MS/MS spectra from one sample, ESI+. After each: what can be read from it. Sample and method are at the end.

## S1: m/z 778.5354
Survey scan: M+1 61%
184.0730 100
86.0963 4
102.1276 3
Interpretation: Composition C44H77NO8P+; not identified further. Class: Glycerophospholipids. Observed at 13.1 min. Collision energy 27.5.

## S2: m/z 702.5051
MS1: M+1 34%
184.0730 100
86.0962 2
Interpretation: Fragments are those of a phosphatidylcholine. Mass fits PC 30:2, C38H72NO8P, as [M+H]+. Only the total of carbons and double bonds is known. Observed at 13.1 min. Collision energy 27.5.

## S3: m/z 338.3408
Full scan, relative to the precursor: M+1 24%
338.3409 100 precursor
97.1011 81 C7H13+
83.0854 79 C6H11+
111.1167 52 C8H15+
321.3145 51 C22H41O+
69.0699 51 C5H9+
303.3041 50 C22H39+
57.0702 48 C4H9+
95.0854 47 C7H11+
135.1166 43 C10H15+
81.0698 40 C6H9+
71.0855 39 C5H11+
109.1011 37 C8H13+
149.1323 34 C11H17+
114.0912 33 C6H12NO+
121.1010 30 C9H13+
123.1166 28 C9H15+
100.0755 27 C5H10NO+
128.1068 23 C7H14NO+
85.1011 22 C6H13+
163.1478 22 C12H19+
111.0803 21 C7H11O+
Interpretation: Composition C22H44NO+; not identified further. Class: Fatty Acyls. Possibly formed in the source. Observed at 12.8 min. Collision energy 27.5.

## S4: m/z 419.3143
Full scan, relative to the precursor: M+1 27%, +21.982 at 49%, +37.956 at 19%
149.0231 100 C8H5O3+
71.0856 90 C5H11+
85.1011 53 C6H13+
57.0702 39 C4H9+
127.1479 5 C9H19+
214.0448 4
167.0341 3
Interpretation: Formula C26H42O4 ([M+H]+), rings plus double bonds: 6. No structure assigned. Observed at 13.1 min. Collision energy 27.5.

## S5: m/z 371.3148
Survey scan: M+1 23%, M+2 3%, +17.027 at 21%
129.0543 100 C6H9O3+
147.0648 90 C6H11O4+
111.0438 35 C6H7O2+
101.0595 28 C5H9O2+
71.0855 23 C5H11+
57.0702 16 C4H9+ (piece *CCCC)
83.0490 2
55.0545 2 C4H7+
Interpretation: Neutral formula C22H42O4 ([M+H]+); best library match Di(2-ethylhexyl) adipate, SMILES CCCCC(CC)COC(=O)CCCCC(=O)OCC(CC)CCCC. Class: Lipids and lipid-like molecules > Fatty Acyls. Observed at 13.0 min. Collision energy 27.5.

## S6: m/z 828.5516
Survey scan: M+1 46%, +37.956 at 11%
184.0732 100
86.0964 4 C5H12N+
Interpretation: C48H79NO8P+; most likely C48H78NO8P as [M+H]+. No structure assigned. Class: Glycerophospholipids. Observed at 13.2 min. Collision energy 27.5.

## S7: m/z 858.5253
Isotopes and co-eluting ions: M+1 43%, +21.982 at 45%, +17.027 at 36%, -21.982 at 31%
184.0730 100
673.5193 42 C45H69O4+
95.0856 35 C7H11+
93.0698 31 C7H9+
91.0539 30 C7H7+
81.0698 27 C6H9+
67.0541 26 C5H7+
387.2900 26 C25H39O3+
131.0847 25 C10H11+
105.0698 23 C8H9+
119.0855 23 C9H11+
121.1014 21 C9H13+
298.7542 20
338.0101 20
587.5490 20
215.2335 20
145.1005 19 C11H13+
225.8772 18
79.0540 18 C6H7+
107.0858 18 C8H11+
413.2154 18
69.0699 17 C5H9+
Interpretation: [M+H]+ of PS 42:9, C48H76NO10P (rule-based lipid annotation). Observed at 12.9 min. Collision energy 27.5.

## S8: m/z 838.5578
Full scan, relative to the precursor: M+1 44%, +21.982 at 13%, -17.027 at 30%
339.2886 100 C21H39O3+
385.2722 31
337.2724 13 C21H37O3+
95.0858 10 C7H11+
387.2873 9 C25H39O3+
184.0732 6
339.3267 5
81.0700 4 C6H9+
121.1004 3
91.0544 3
431.1350 3
586.9485 3
250.1590 3
749.3184 3
93.0697 3
497.1427 3
83.0855 3
67.0544 3
135.1175 2
69.0702 2
317.3347 2
111.1169 2
Interpretation: Composition C46H81NO10P+; not identified further. Class: Glycerophospholipids. Observed at 13.3 min. Collision energy 27.5.

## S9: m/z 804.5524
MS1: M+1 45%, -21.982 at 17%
184.0729 100
86.0962 4 C5H12N+
185.0759 3
Interpretation: [M+H]+ of PC 38:7, C46H78NO8P. Observed at 13.1 min. Collision energy 27.5.

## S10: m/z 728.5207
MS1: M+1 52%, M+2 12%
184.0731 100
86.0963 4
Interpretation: [M+H]+ of PC 32:3, C40H74NO8P. Observed at 13.1 min. Collision energy 27.5.

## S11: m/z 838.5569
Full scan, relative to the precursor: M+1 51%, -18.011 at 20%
337.2728 100 C21H37O3+
387.2883 51 C25H39O3+
339.2895 17 C21H39O3+
81.0700 11 C6H9+
95.0855 11 C7H11+
67.0544 8 C5H7+
109.1009 8 C8H13+
97.1011 4
119.0852 4
93.0698 4
184.0729 4
91.0542 4
135.1161 4
385.2730 4
121.1010 3
79.0541 3
133.1008 3
57.0339 3
776.3565 2
175.1482 2
337.2416 2
774.4757 2
Interpretation: Composition C46H81NO10P+; not identified further. Class: Glycerophospholipids. Observed at 12.9 min. Collision energy 27.5.

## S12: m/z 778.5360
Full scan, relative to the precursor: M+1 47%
184.0730 100
102.1279 6 C6H16N+
86.0961 3
Interpretation: Level 3: PC 36:6 | C44H76NO8P | [M+H]+. Observed at 13.2 min. Collision energy 27.5.

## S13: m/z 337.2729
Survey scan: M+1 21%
337.2725 100 precursor
95.0853 63 C7H11+
81.0699 61 C6H9+
69.0700 51 C5H9+
83.0854 51 C6H11+
67.0543 44 C5H7+
109.1010 36 C8H13+
97.1012 33 C7H13+
123.1164 25 C9H15+
55.0546 22 C4H7+
121.1009 21 C9H13+
57.0338 19 C3H5O+
107.0854 18 C8H11+
57.0702 16 C4H9+
135.1160 16 C10H15+
71.0854 9 C5H11+
133.1004 9 C10H13+
119.0854 9 C9H11+
111.1170 8 C8H15+
93.0696 8 C7H9+
80.9478 8
85.1012 8 C6H13+
Interpretation: Composition C21H37O3+; not identified further. Possibly formed in the source. Observed at 12.9 min. Collision energy 27.5.

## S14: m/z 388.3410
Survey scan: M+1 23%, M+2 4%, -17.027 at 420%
147.0649 100 C6H11O4+
129.0544 88 C6H9O3+
111.0439 20 C6H7O2+
71.0855 20 C5H11+
101.0595 13 C5H9O2+
57.0702 11 C4H9+
113.1322 3
89.0596 3
133.0858 2
Interpretation: Composition C22H46NO4+; not identified further. Class: Fatty Acyls. Observed at 13.3 min. Collision energy 27.5.

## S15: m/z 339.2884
339.2898 100 precursor
97.1010 85 C7H13+
83.0854 82 C6H11+
95.0853 62 C7H11+
69.0699 58 C5H9+
121.1011 49 C9H13+
71.0855 45 C5H11+
109.1010 44 C8H13+
57.0701 44 C4H9+
304.3068 41
81.0698 41 C6H9+
111.1166 37 C8H15+
135.1165 37 C10H15+
322.3175 37
67.0543 30 C5H7+
55.0545 15 C4H7+
114.0912 15
57.0338 15 C3H5O+
97.0646 15 C6H9O+
123.1165 14 C9H15+
139.1113 14 C9H15O+
100.0755 14
Interpretation: Composition C21H39O3+; not identified further. Class: Glycerolipids. Observed at 13.2 min. Collision energy 27.5.

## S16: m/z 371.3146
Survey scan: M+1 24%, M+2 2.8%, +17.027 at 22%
129.0543 100 C6H9O3+
147.0648 84 C6H11O4+
111.0439 34 C6H7O2+
101.0596 27 C5H9O2+
71.0855 24 C5H11+
57.0702 17 C4H9+ (piece *CCCC)
83.0490 3
55.0545 2 C4H7+
Interpretation: C22H42O4, seen as [M+H]+. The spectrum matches Di(2-ethylhexyl) adipate, CCCCC(CC)COC(=O)CCCCC(=O)OCC(CC)CCCC (MSI level 2). Belongs to Lipids and lipid-like molecules / Fatty Acyls. Observed at 13.2 min. Collision energy 27.5.

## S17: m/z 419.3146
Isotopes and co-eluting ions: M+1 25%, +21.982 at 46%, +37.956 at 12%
149.0231 100 C8H5O3+
71.0855 87 C5H11+
85.1011 54 C6H13+
57.0702 43 C4H9+
214.0443 6
167.0332 5 C8H7O4+
127.1480 4 C9H19+
Interpretation: C26H43O4+ fits the precursor and fragments; [M+H]+ of C26H42O4. Structure not assigned. Observed at 13.0 min. Collision energy 27.5.

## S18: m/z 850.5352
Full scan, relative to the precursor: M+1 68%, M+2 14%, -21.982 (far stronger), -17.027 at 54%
184.0730 100
667.4658 38 C36H69NaO7P+
146.9814 29 C2H5NaO4P+
86.0963 19 C5H12N+
573.4860 12
767.0039 3
285.7664 3
Interpretation: Composition C48H78NNaO8P+; not identified further. Class: Glycerophospholipids. Observed at 13.0 min. Collision energy 27.5.

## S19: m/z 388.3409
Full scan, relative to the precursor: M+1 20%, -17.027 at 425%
147.0649 100 C6H11O4+
129.0544 87 C6H9O3+
111.0439 24 C6H7O2+
71.0855 22 C5H11+
101.0596 15 C5H9O2+
57.0702 12 C4H9+
113.1321 3
133.0858 3
89.0595 2
Interpretation: Composition C22H46NO4+; not identified further. Class: Fatty Acyls. Observed at 13.1 min. Collision energy 27.5.

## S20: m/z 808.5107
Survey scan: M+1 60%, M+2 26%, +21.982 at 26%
184.0731 100
337.2722 74 C21H37O3+
623.5002 58
81.0698 44 C6H9+
95.0854 39 C7H11+
119.0852 33 C9H11+
67.0544 30 C5H7+
109.1009 16 C8H13+
203.1787 16 C15H23+
91.0541 15 C7H7+
83.0855 11 C6H11+
79.0541 11 C6H7+
123.1166 11 C9H15+
105.0698 11 C8H9+
107.0850 10 C8H11+
135.1163 9 C10H15+
133.1008 9 C10H13+
263.2363 8 C18H31O+
149.1325 8 C11H17+
564.3776 8
121.1007 8 C9H13+
787.9738 8
Interpretation: Level 3: PS 38:6 | C44H74NO10P | [M+H]+. Observed at 12.9 min. Collision energy 27.5.

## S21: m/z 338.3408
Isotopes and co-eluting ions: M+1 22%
338.3406 100 precursor
97.1011 77 C7H13+
83.0854 75 C6H11+
321.3146 57 C22H41O+
111.1167 51 C8H15+
135.1166 48 C10H15+
69.0699 47 C5H9+
303.3040 47 C22H39+
57.0702 47 C4H9+
81.0698 46 C6H9+
71.0856 44 C5H11+
95.0854 44 C7H11+
109.1010 38 C8H13+
149.1323 34 C11H17+
121.1010 30 C9H13+
128.1068 30 C7H14NO+
114.0913 29 C6H12NO+
111.0802 27 C7H11O+
100.0756 26 C5H10NO+
163.1478 24 C12H19+
85.1011 22 C6H13+
125.1322 19 C9H17+
Interpretation: FA 22:1 amide, C22H43NO, [M+H]+ (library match). Compound class: fatty acid amide. Observed at 13.2 min. Collision energy 27.5.

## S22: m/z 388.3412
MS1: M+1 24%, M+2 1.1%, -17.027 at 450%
147.0649 100 C6H11O4+
129.0544 85 C6H9O3+
111.0439 20 C6H7O2+
71.0855 20 C5H11+
101.0595 17 C5H9O2+
57.0702 12 C4H9+
241.1797 3
89.0595 2
259.1897 2
Interpretation: Composition C22H46NO4+; not identified further. Class: Fatty Acyls. Observed at 12.9 min. Collision energy 27.5.

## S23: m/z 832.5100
184.0730 100
355.0681 54 C18H13NO7+•
299.0617 53
239.0937 36 C15H13NO2+•
647.4993 34
207.9980 30
359.0301 21 C17H12O7P+
81.0697 15 C6H9+
91.0577 13
95.0851 13 C7H11+
361.2741 13 C23H37O3+
225.0418 12 C13H7NO3+•
93.0695 11 C7H9+
119.0852 11 C9H11+
167.0543 11 C5H11O6+
105.0693 10 C8H9+
79.0542 10 C6H7+
203.1789 9 C15H23+
133.1009 9 C10H13+
462.9132 9
120.9664 9
107.0853 9 C8H11+
Interpretation: [M+H]+ of PS 40:8, C46H74NO10P. Observed at 13.0 min. Collision energy 27.5.

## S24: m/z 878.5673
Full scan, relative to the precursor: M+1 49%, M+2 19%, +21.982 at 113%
184.0730 100
86.0962 4 C5H12N+
Interpretation: Fragments are those of a phosphatidylcholine. Mass fits PC 44:12, C52H80NO8P, as [M+H]+. Observed at 12.9 min. Collision energy 27.5.

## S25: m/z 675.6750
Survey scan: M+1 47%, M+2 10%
338.3411 100 C22H44NO+
321.3163 40
303.3045 27 C22H39+
83.0854 27 C6H11+
184.0730 25
97.1011 24 C7H13+
95.0854 17 C7H11+
109.1012 17 C8H13+
57.0703 10 C4H9+
114.0912 10 C6H12NO+
85.1011 10 C6H13+
135.1163 9 C10H15+
142.1222 9 C8H16NO+
149.1321 8 C11H17+
71.0858 8 C5H11+
121.1012 7 C9H13+
81.0698 7 C6H9+
128.1071 7 C7H14NO+
111.1166 7 C8H15+
100.0753 6 C5H10NO+
97.0647 5 C6H9O+
111.0802 5 C7H11O+
Interpretation: Composition C44H87N2O2+; not identified further. Class: Fatty Acyls. Observed at 12.9 min. Collision energy 27.5.

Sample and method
Mass spectrometer: Thermo Q Exactive Orbitrap
Sample: method: positive mode; run type: pooled QC; treatment: Control Diet; sample source: Heart; chromatography: Reversed phase; Imtakt Cadenza CD-C18 (150 x 2.1mm, 3um); genotype: CHCHD10 S55L Het
Project: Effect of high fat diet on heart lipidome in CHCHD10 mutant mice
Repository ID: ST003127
